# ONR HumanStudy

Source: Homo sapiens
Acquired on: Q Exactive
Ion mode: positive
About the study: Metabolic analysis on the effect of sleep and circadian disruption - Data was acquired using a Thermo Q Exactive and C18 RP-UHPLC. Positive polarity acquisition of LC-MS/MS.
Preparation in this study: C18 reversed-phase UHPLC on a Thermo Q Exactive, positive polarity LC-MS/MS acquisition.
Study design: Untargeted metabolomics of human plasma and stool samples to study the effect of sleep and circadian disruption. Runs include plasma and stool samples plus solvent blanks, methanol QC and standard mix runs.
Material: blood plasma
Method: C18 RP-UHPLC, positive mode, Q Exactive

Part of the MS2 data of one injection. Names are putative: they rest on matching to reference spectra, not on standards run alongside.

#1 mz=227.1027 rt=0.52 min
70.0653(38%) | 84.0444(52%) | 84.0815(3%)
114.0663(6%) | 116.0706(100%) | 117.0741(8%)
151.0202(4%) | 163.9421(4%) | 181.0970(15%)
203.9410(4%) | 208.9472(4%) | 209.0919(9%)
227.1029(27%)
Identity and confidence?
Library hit: PyroGlu-Pro; C10H14N2O4; [M+H]+; O=C1CCC(C(=O)N2CCCC2C(=O)O)N1.
Peak assignments: m/z 70.0653 C4H8N+ pyrrolinium (proline/pyrrolidine immonium) | m/z 84.0444 C4H6NO+ (*C1CCC(=O)N1) | m/z 84.0815 C5H10N+ | m/z 116.0706 C5H10NO2+ | m/z 181.0970 C9H13N2O2+ (CH2O2 lost) | m/z 209.0919 C10H13N2O3+ (H2O lost) | m/z 227.1029 C10H15N2O4+ precursor

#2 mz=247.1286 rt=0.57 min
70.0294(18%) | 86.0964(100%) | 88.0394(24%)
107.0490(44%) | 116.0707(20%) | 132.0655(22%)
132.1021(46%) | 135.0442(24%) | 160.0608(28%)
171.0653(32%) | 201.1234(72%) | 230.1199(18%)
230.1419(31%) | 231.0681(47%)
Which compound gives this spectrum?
Likely formula C10H18N2O5 ([M+H]+, ion C10H19N2O5+). (p = 0.98).
Peak assignments: m/z 70.0294 C3H4NO+ | m/z 86.0964 C5H12N+ | m/z 88.0394 C3H6NO2+ | m/z 107.0490 C7H7O+ | m/z 116.0707 C5H10NO2+ | m/z 132.0655 C5H10NO3+ | m/z 132.1021 C6H14NO2+ | m/z 135.0442 C8H7O2+ | m/z 160.0608 C6H10NO4+ (C4H9NO lost) | m/z 171.0653 C8H11O4+ (C2H8N2O lost) | m/z 201.1234 C9H17N2O3+ (CH2O2 lost)

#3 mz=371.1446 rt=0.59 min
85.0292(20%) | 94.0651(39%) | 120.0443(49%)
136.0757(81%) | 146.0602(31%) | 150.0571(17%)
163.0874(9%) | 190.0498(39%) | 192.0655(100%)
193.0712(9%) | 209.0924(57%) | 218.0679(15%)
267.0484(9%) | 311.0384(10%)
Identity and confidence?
Likely formula C16H22N2O8 ([M+H]+, ion C16H23N2O8+). Class: Organooxygen compounds. (p = 0.97).
Peak assignments: m/z 85.0292 C4H5O2+ | m/z 94.0651 C6H8N+ | m/z 120.0443 C7H6NO+ | m/z 136.0757 C8H10NO+ | m/z 146.0602 C9H8NO+ | m/z 163.0874 C9H11N2O+ | m/z 190.0498 C10H8NO3+ | m/z 192.0655 C10H10NO3+ | m/z 209.0924 C10H13N2O3+ | m/z 218.0679 C11H10N2O3+• | m/z 267.0484 C12H11O7+
Chance of each structure for C16H22N2O8 [M+H]+: 0.19 NC(CC(=O)c1ccccc1NC1OC(CO)C(O)C(O)C1O)C(=O)O | 0.09 Nc1ccccc1C(=O)CC(NC1OC(CO)C(O)C(O)C1O)C(=O)O (in silico) | 0.03 Nc1ccccc1C(=O)CC(NCC(=O)C(O)C(O)C(O)CO)C(=O)O (in silico) | 0.69 none of these

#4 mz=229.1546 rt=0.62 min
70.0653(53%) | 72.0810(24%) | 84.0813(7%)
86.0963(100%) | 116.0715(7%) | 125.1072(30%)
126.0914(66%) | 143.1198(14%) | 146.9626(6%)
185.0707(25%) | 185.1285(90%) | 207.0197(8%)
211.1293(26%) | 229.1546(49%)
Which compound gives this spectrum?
Likely formula C11H20N2O3 ([M+H]+, ion C11H21N2O3+). (p = 0.81).
Peak assignments: m/z 70.0653 C4H8N+ | m/z 72.0810 C4H10N+ | m/z 84.0813 C5H10N+ | m/z 86.0963 C5H12N+ | m/z 116.0715 C5H10NO2+ | m/z 125.1072 C7H13N2+ | m/z 126.0914 C7H12NO+ | m/z 185.1285 C9H17N2O2+ (C2H4O lost) | m/z 229.1546 C11H21N2O3+ precursor

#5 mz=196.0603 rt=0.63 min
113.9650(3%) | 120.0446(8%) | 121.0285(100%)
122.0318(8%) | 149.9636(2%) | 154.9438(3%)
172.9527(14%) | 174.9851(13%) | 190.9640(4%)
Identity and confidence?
Ion formula C9H10NO4+; adduct and structure open. (p = 1.00).
Peak assignments: m/z 120.0446 C7H6NO+ (C2H4O3 lost) | m/z 121.0285 C7H5O2+ (C2H5NO2 lost)

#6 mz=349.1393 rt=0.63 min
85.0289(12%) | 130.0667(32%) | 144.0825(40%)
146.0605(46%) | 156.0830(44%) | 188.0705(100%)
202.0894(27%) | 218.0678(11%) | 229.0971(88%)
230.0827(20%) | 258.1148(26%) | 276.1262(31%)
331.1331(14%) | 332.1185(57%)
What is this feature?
Ion formula C17H21N2O6+; adduct and structure open. This ion alone may not settle the call. (p = 0.93).
Peak assignments: m/z 85.0289 C4H5O2+ | m/z 146.0605 C9H8NO+ | m/z 188.0705 C11H10NO2+ | m/z 218.0678 C11H10N2O3+• | m/z 229.0971 C13H13N2O2+ | m/z 230.0827 C16H10N2+•

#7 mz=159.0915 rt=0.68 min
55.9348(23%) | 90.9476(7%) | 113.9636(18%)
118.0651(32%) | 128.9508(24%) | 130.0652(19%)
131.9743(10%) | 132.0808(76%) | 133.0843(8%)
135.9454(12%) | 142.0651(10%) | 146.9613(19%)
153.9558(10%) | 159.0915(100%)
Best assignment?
Ion formula C10H11N2+; adduct and structure open. (p = 0.96).
Peak assignments: m/z 118.0651 C8H8N+ (C2H3N lost) | m/z 130.0652 C9H8N+ (CH3N lost) | m/z 132.0808 C9H10N+ (HCN lost) | m/z 142.0651 C10H8N+ (NH3 lost) | m/z 159.0915 C10H11N2+ precursor

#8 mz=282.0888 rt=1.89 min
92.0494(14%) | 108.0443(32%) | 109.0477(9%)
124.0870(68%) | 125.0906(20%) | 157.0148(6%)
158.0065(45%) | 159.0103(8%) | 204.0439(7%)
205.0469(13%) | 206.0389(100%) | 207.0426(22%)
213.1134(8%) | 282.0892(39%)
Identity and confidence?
No annotation.

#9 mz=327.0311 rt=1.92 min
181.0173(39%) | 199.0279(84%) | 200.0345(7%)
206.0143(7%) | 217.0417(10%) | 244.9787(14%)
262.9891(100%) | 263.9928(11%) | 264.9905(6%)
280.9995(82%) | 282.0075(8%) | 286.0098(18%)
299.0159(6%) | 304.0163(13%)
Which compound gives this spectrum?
No annotation.

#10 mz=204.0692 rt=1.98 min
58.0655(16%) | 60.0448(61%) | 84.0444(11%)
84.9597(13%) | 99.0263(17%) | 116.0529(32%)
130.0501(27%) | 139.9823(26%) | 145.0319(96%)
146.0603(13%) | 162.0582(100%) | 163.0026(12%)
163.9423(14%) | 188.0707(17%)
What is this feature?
Likely formula C8H13NO3S ([M+H]+, ion C8H14NO3S+). Class: Carboxylic acids and derivatives. (p = 0.94).
Peak assignments: m/z 58.0655 C3H8N+ | m/z 60.0448 C2H6NO+ | m/z 84.0444 C4H6NO+ | m/z 99.0263 C5H7S+ | m/z 116.0529 C5H10NS+ (C3H4O3 lost) | m/z 130.0501 C5H8NO3+ (C3H6S lost) | m/z 145.0319 C6H9O2S+ (C2H5NO lost) | m/z 162.0582 C6H12NO2S+ (C2H2O lost)
Chance of each structure for C8H13NO3S [M+H]+: 0.22 3-acetyl-2-ethyl-1,3-thiazolidine-4-carboxylic acid, CCC1SCC(C(=O)O)N1C(C)=O | 0.12 N-acetyl-S-allylcysteine, C=CCSCC(NC(C)=O)C(=O)O | 0.66 none of these

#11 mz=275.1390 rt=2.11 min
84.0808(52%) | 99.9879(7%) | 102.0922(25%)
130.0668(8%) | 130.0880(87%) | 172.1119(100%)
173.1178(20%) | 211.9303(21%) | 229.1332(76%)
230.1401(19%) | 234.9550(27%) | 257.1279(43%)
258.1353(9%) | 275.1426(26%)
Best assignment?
Likely formula C15H18N2O3 ([M+H]+, ion C15H19N2O3+). (p = 0.96).
Peak assignments: m/z 84.0808 C5H10N+ | m/z 102.0922 C5H12NO+ | m/z 172.1119 C12H14N+ | m/z 229.1332 C14H17N2O+ (CH2O2 lost) | m/z 230.1401 C14H18N2O+• | m/z 257.1279 C15H17N2O2+ (H2O lost)
Chance of each structure for C15H18N2O3 [M+H]+: 0.12 CC(C)C(NCC(=O)c1c[nH]c2ccccc12)C(=O)O (in silico) | 0.88 none of these

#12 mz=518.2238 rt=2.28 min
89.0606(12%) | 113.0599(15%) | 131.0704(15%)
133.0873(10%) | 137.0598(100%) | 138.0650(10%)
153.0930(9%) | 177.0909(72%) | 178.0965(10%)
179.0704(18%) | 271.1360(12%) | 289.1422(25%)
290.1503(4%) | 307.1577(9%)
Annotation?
Likely formula C23H32O12 ([M+NH4]+, ion C23H36NO12+). (p = 0.97).
Peak assignments: m/z 89.0606 C4H9O2+ | m/z 113.0599 C6H9O2+ | m/z 131.0704 C6H11O3+ | m/z 137.0598 C8H9O2+ | m/z 177.0909 C11H13O2+ | m/z 179.0704 C10H11O3+ | m/z 271.1360 C20H17N+• | m/z 289.1422 C17H21O4+

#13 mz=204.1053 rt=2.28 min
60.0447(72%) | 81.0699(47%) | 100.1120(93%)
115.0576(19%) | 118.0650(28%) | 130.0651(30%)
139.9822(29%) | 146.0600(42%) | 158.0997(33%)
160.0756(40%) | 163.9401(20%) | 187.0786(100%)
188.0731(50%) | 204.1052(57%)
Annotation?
Likely formula C9H17NO2S ([M+H]+, ion C9H18NO2S+). (p = 0.98).
Peak assignments: m/z 60.0447 C2H6NO+ | m/z 81.0699 C6H9+ | m/z 100.1120 C6H14N+ | m/z 115.0576 C6H11S+ (C3H7NO2 lost) | m/z 118.0650 C8H8N+ (CH10O2S lost) | m/z 158.0997 C8H16NS+ (CH2O2 lost) | m/z 187.0786 C9H15O2S+ (NH3 lost) | m/z 188.0731 C8H14NO2S+ (CH4 lost) | m/z 204.1052 C9H18NO2S+ precursor
Chance of each structure for C9H17NO2S [M+H]+: 0.47 2-pentyl-1,3-thiazolidine-4-carboxylic acid, CCCCCC1NC(C(=O)O)CS1 | 0.08 2-pentan-2-yl-1,3-thiazolidine-4-carboxylic acid, CCCC(C)C1NC(C(=O)O)CS1 | 0.45 none of these

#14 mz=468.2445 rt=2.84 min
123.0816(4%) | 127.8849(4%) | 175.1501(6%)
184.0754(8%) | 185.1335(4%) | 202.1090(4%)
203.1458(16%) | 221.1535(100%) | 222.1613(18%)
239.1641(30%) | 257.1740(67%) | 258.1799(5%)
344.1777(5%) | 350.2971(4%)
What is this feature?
Likely formula C20H34O11 ([M+NH4]+, ion C20H38NO11+). Class: Fatty Acyls. (p = 0.96).
Peak assignments: m/z 184.0754 C12H10NO+ | m/z 185.1335 C14H17+ | m/z 221.1535 C14H21O2+ | m/z 222.1613 C14H22O2+• | m/z 239.1641 C14H23O3+ | m/z 257.1740 C14H25O4+

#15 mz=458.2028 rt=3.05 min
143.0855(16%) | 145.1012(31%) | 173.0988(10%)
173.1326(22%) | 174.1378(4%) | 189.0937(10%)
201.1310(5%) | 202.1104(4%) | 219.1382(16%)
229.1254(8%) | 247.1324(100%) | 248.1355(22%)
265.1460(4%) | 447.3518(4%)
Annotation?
Likely formula C21H28O10 ([M+NH4]+, ion C21H32NO10+). (p = 0.95).
Peak assignments: m/z 143.0855 C11H11+ | m/z 145.1012 C11H13+ | m/z 173.1326 C13H17+ | m/z 219.1382 C14H19O2+ | m/z 247.1324 C15H19O3+

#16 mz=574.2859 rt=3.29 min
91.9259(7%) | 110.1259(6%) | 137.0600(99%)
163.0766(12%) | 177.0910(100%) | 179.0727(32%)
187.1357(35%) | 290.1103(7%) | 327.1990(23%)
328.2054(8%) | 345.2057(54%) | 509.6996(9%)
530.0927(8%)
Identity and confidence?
Unknown.

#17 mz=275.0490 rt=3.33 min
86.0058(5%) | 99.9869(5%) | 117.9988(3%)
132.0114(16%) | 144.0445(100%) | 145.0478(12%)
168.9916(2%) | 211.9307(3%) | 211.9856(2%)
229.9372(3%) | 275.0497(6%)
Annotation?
Likely formula C13H10N2O3S ([M+H]+, ion C13H11N2O3S+). (p = 0.97).
Peak assignments: m/z 86.0058 C3H4NS+ | m/z 132.0114 C4H6NO2S+ | m/z 144.0445 C9H6NO+ | m/z 275.0497 C13H11N2O3S+ precursor
Chance of each structure for C13H10N2O3S [M+H]+: 0.49 Indolokine A4, O=C(C1=NC(C(=O)O)CS1)c1c[nH]c2ccccc12 | 0.51 none of these

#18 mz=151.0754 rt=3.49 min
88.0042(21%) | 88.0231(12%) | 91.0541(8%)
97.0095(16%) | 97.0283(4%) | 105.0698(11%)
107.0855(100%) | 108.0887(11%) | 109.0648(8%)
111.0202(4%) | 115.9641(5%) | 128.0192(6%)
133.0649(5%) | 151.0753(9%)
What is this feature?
Likely formula C9H10O2 ([M+H]+, ion C9H11O2+). (p = 0.97).
Peak assignments: m/z 91.0541 C7H7+ (C2H4O2 lost) | m/z 97.0283 C5H5O2+ (C4H6 lost) | m/z 105.0698 C8H9+ (CH2O2 lost) | m/z 107.0855 C8H11+ (CO2 lost) | m/z 109.0648 C7H9O+ (C2H2O lost) | m/z 133.0649 C9H9O+ (H2O lost) | m/z 151.0753 C9H11O2+ precursor
Chance of each structure for C9H10O2 [M+H]+: 0.21 3,4-Dimethylbenzoic acid, Cc1ccc(C(=O)O)cc1C | 0.08 2,3-dimethylbenzoic acid, Cc1cccc(C(=O)O)c1C | 0.08 3,5-dimethylbenzoic acid, Cc1cc(C)cc(C(=O)O)c1 | 0.05 2,4-dimethylbenzoic acid, Cc1ccc(C(=O)O)c(C)c1 | 0.58 none of these

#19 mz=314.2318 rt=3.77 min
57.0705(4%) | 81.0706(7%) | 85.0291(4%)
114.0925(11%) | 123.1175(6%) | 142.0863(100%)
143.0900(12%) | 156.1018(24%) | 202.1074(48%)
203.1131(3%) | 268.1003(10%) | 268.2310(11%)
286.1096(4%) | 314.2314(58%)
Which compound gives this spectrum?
Ion formula C17H32NO4+; adduct and structure open. Class: Carboxylic acids and derivatives. (p = 0.98).
Peak assignments: m/z 81.0706 C6H9+ | m/z 123.1175 C9H15+ | m/z 142.0863 C7H12NO2+ | m/z 156.1018 C8H14NO2+ | m/z 202.1074 C9H16NO4+ | m/z 314.2314 C17H32NO4+ precursor

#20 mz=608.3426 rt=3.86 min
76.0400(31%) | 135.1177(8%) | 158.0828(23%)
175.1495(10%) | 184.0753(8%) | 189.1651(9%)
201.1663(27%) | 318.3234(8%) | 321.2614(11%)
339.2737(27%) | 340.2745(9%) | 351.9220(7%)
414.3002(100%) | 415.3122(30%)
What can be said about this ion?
Ion formula C32H50NO10+; adduct and structure open. This ion alone may not settle the call. (p = 0.93).
Peak assignments: m/z 76.0400 C2H6NO2+ | m/z 135.1177 C10H15+ | m/z 184.0753 C12H10NO+ | m/z 414.3002 C26H40NO3+

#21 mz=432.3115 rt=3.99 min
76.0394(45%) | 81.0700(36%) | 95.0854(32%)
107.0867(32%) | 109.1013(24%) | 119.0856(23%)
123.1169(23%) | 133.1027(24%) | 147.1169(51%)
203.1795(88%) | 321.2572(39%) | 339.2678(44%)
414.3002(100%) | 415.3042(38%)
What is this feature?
Ion formula C26H42NO4+; adduct and structure open. Class: Steroids and steroid derivatives. (p = 1.00).
Peak assignments: m/z 76.0394 C2H6NO2+ | m/z 81.0700 C6H9+ | m/z 95.0854 C7H11+ | m/z 109.1013 C8H13+ | m/z 119.0856 C9H11+ | m/z 123.1169 C9H15+ | m/z 147.1169 C11H15+ | m/z 203.1795 C15H23+ | m/z 321.2572 C24H33+ | m/z 339.2678 C24H35O+ (C2H7NO3 lost) | m/z 414.3002 C26H40NO3+ (H2O lost)

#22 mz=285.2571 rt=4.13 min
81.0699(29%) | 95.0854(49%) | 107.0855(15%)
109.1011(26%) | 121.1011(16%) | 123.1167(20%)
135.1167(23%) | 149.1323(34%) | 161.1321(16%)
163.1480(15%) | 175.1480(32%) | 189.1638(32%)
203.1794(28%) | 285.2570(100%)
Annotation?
Ion formula C21H33+; adduct and structure open. (p = 1.00).
Peak assignments: m/z 81.0699 C6H9+ | m/z 95.0854 C7H11+ | m/z 107.0855 C8H11+ | m/z 109.1011 C8H13+ | m/z 121.1011 C9H13+ | m/z 123.1167 C9H15+ | m/z 135.1167 C10H15+ | m/z 149.1323 C11H17+ | m/z 161.1321 C12H17+ | m/z 163.1480 C12H19+ | m/z 175.1480 C13H19+ | m/z 189.1638 C14H21+ (C7H12 lost) | m/z 203.1794 C15H23+ (C6H10 lost) | m/z 285.2570 C21H33+ precursor
Chance of each structure: 0.46 pregnanediol, CC(O)C1CCC2C3CCC4CC(O)CCC4(C)C3CCC12C as [M+H-2H2O]+ | 0.04 5alpha-pregnene-3beta-ol, C=CC1CCC2C3CCC4CC(O)CCC4(C)C3CCC12C as [M+H-H2O]+ | 0.50 none of these

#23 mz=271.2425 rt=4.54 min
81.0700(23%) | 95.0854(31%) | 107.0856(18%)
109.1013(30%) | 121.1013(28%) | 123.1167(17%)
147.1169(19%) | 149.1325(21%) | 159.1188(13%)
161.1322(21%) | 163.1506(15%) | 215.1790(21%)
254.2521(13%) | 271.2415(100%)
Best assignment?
Ion formula C20H31+; adduct and structure open. (p = 1.00).
Peak assignments: m/z 81.0700 C6H9+ | m/z 95.0854 C7H11+ | m/z 107.0856 C8H11+ | m/z 109.1013 C8H13+ | m/z 121.1013 C9H13+ | m/z 123.1167 C9H15+ | m/z 147.1169 C11H15+ | m/z 149.1325 C11H17+ | m/z 161.1322 C12H17+ | m/z 215.1790 C16H23+ (C4H8 lost) | m/z 271.2415 C20H31+ precursor

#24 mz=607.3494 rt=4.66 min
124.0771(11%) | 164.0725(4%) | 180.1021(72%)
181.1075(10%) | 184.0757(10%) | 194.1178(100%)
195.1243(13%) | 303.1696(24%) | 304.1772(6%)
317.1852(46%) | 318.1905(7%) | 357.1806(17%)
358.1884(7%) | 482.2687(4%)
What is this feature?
Likely formula C34H46N4O6 ([M+H]+, ion C34H47N4O6+). (p = 0.96).
Peak assignments: m/z 180.1021 C10H14NO2+ | m/z 184.0757 C12H10NO+ | m/z 194.1178 C11H16NO2+ | m/z 195.1243 C9H15N4O+ | m/z 303.1696 C17H23N2O3+ | m/z 304.1772 C14H26NO6+ | m/z 317.1852 C18H25N2O3+ | m/z 357.1806 C20H25N2O4+

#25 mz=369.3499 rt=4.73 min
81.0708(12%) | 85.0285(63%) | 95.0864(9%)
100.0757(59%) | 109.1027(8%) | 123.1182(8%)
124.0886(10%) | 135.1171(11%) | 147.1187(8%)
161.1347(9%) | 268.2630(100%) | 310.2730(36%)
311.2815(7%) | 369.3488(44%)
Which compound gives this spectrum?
Ion formula C22H45N2O2+; adduct and structure open. (p = 0.96).
Peak assignments: m/z 81.0708 C6H9+ | m/z 85.0285 C4H5O2+ | m/z 95.0864 C7H11+ | m/z 100.0757 C5H10NO+ | m/z 135.1171 C10H15+ | m/z 268.2630 C17H34NO+ | m/z 310.2730 C19H36NO2+ (C3H9N lost) | m/z 369.3488 C22H45N2O2+ precursor

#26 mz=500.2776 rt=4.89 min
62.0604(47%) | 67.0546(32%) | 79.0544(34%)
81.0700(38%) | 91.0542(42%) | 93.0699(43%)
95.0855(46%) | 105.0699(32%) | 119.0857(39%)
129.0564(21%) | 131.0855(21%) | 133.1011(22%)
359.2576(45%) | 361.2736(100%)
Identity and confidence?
lysophosphatidylethanolamine; LPE 20:5; C25H42NO7P; [M+H]+. Double-bond position and branching are not determined.
Peak assignments: m/z 62.0604 C2H8NO+ | m/z 67.0546 C5H7+ | m/z 79.0544 C6H7+ | m/z 81.0700 C6H9+ | m/z 91.0542 C7H7+ | m/z 93.0699 C7H9+ | m/z 95.0855 C7H11+ | m/z 105.0699 C8H9+ | m/z 119.0857 C9H11+ | m/z 129.0564 C9H7N+• | m/z 131.0855 C10H11+ | m/z 133.1011 C10H13+ | m/z 359.2576 C23H35O3+ | m/z 361.2736 C23H37O3+

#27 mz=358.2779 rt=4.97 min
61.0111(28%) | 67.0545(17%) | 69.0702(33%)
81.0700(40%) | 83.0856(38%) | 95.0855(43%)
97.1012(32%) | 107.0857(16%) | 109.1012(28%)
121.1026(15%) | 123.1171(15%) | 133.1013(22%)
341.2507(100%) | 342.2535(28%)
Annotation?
Formula C20H39NO2S ([M+H]+), rings plus double bonds: 2. No structure assigned.
Peak assignments: m/z 61.0111 C2H5S+ | m/z 67.0545 C5H7+ | m/z 69.0702 C5H9+ | m/z 81.0700 C6H9+ | m/z 83.0856 C6H11+ | m/z 95.0855 C7H11+ | m/z 97.1012 C7H13+ | m/z 107.0857 C8H11+ | m/z 109.1012 C8H13+ | m/z 123.1171 C9H15+ | m/z 133.1013 C10H13+ | m/z 341.2507 C20H37O2S+ (NH3 lost)

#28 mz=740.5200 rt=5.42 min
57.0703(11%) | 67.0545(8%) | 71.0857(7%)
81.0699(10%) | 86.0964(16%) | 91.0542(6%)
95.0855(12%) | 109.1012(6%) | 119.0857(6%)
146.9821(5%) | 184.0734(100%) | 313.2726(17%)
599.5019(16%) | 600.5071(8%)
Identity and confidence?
Ion formula C41H75NO8P+; adduct and structure open. (p = 1.00).
Peak assignments: m/z 57.0703 C4H9+ | m/z 67.0545 C5H7+ | m/z 71.0857 C5H11+ | m/z 81.0699 C6H9+ | m/z 86.0964 C5H12N+ | m/z 91.0542 C7H7+ | m/z 95.0855 C7H11+ | m/z 109.1012 C8H13+ | m/z 119.0857 C9H11+ | m/z 184.0734 C5H15NO4P+ | m/z 313.2726 C19H37O3+ | m/z 599.5019 C39H67O4+

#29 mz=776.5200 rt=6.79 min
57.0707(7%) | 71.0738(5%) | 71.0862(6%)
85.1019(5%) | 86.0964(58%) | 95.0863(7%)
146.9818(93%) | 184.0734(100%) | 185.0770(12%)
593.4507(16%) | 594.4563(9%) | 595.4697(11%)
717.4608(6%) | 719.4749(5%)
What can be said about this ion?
Ion formula C42H76NNaO8P+; adduct and structure open. (p = 0.99).
Peak assignments: m/z 57.0707 C4H9+ | m/z 71.0862 C5H11+ | m/z 85.1019 C6H13+ | m/z 86.0964 C5H12N+ | m/z 95.0863 C7H11+ | m/z 146.9818 C2H5NaO4P+
